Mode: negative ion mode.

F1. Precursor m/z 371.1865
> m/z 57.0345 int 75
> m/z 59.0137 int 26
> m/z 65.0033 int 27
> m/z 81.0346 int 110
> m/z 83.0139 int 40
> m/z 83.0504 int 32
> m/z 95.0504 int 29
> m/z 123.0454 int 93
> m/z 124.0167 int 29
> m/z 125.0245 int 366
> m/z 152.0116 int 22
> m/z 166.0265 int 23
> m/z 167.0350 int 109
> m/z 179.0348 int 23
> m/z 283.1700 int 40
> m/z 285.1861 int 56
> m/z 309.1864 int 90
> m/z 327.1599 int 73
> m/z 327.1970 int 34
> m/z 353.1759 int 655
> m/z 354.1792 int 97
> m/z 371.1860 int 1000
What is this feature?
Ion formula C22H27O5-; adduct and structure open. (p = 1.00). Energy setting: 27.5.
Peak formulas, by exact mass: 371.1860 C22H27O5- precursor | 353.1759 C22H25O4- loss of H2O | 327.1970 C21H27O3- loss of CO2 | 327.1599 C20H23O4- loss of C2H4O | 309.1864 C21H25O2- loss of CH2O3 | 285.1861 C19H25O2- loss of C3H2O3 | 283.1700 C19H23O2- loss of C3H4O3 | 167.0350 C8H7O4- | 125.0245 C6H5O3- | 123.0454 C7H7O2- | 95.0504 C6H7O- | 83.0504 C5H7O- | 83.0139 C4H3O2- | 81.0346 C5H5O- | 65.0033 C4HO- | 57.0345 C3H5O-

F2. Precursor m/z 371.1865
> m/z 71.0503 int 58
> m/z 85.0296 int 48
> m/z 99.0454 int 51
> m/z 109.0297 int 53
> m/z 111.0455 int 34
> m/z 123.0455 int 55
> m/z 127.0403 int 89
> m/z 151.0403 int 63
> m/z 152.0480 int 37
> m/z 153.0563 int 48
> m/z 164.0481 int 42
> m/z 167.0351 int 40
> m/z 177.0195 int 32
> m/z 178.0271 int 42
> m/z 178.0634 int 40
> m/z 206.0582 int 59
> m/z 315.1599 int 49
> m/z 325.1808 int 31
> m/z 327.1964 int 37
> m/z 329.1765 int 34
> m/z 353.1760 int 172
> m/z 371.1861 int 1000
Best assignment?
Ion formula C22H27O5-; adduct and structure open. (p = 1.00). Energy setting: 27.5.
Peak formulas, by exact mass: 371.1861 C22H27O5- precursor | 353.1760 C22H25O4- loss of H2O | 329.1765 C20H25O4- loss of C2H2O | 327.1964 C21H27O3- loss of CO2 | 325.1808 C21H25O3- loss of CH2O2 | 315.1599 C19H23O4- loss of C3H4O | 206.0582 C11H10O4-• | 178.0634 C10H10O3-• | 178.0271 C9H6O4-• | 177.0195 C9H5O4- | 167.0351 C8H7O4- | 164.0481 C9H8O3-• | 153.0563 C8H9O3- | 152.0480 C8H8O3-• | 151.0403 C8H7O3- | 127.0403 C6H7O3- | 123.0455 C7H7O2- | 111.0455 C6H7O2- | 109.0297 C6H5O2- | 99.0454 C5H7O2- | 85.0296 C4H5O2- | 71.0503 C4H7O-

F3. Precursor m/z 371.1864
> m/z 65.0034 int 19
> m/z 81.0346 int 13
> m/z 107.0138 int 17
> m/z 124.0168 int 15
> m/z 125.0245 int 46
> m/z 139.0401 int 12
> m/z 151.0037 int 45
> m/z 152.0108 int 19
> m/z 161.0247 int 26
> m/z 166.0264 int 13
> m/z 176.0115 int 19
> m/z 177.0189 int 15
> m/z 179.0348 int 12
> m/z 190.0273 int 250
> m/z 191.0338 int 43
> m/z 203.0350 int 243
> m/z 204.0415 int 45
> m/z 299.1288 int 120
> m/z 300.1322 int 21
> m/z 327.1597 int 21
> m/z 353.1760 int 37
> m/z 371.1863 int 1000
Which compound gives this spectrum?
Ion formula C22H27O5-; adduct and structure open. (p = 0.99). Energy setting: 27.5.
Peak formulas, by exact mass: 371.1863 C22H27O5- precursor | 353.1760 C22H25O4- loss of H2O | 299.1288 C18H19O4- loss of C4H8O | 203.0350 C11H7O4- | 190.0273 C10H6O4-• | 179.0348 C9H7O4- | 177.0189 C9H5O4- | 161.0247 C9H5O3- | 139.0401 C7H7O3- | 125.0245 C6H5O3- | 81.0346 C5H5O- | 65.0034 C4HO-

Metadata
Species named by the depositors: Syzygium hancei
Mass spectrometer: Q Exactive
Dataset: Reference metabolome of Syzygium hancei, several tissues, redundant spectra removed
